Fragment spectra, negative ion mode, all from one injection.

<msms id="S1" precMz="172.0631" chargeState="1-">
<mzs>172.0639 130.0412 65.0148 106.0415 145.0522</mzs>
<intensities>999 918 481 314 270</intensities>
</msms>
The ion is C8H6N5-. Observed at 89 s. Energy setting: 77.
Assigned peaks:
- 65.0148 C3HN2-
- 106.0415 C5H4N3-
- 130.0412 C7H4N3-
- 145.0522 C7H5N4-
- 172.0639 C8H6N5- (precursor)

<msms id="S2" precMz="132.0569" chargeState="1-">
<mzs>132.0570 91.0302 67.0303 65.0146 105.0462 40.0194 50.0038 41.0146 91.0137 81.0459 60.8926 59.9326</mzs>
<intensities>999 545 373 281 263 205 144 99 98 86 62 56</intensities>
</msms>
The ion is C7H6N3-. Observed at 89 s. Energy setting: 77.
Assigned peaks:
- 40.0194 C2H2N-
- 50.0038 C3N-
- 65.0146 C3HN2-
- 67.0303 C3H3N2-
- 91.0302 C5H3N2-
- 105.0462 C6H5N2-
- 132.0570 C7H6N3- (precursor)

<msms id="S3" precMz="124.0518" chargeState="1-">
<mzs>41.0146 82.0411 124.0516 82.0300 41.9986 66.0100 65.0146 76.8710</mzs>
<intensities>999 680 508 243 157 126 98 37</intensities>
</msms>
The ion is C5H6N3O-. Observed at 90 s. Energy setting: 77.
Assigned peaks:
- 41.9986 CNO-
- 65.0146 C3HN2-
- 82.0300 C4H4NO-
- 82.0411 C3H4N3-
- 124.0516 C5H6N3O- (precursor)

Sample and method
Source: Escherichia coli
Instrument: Thermo Orbitrap Exploris 240
Dose: 4x MIC
Strain: clinical isolate
Time: 4 h
Material: bacterial cell pellet
Data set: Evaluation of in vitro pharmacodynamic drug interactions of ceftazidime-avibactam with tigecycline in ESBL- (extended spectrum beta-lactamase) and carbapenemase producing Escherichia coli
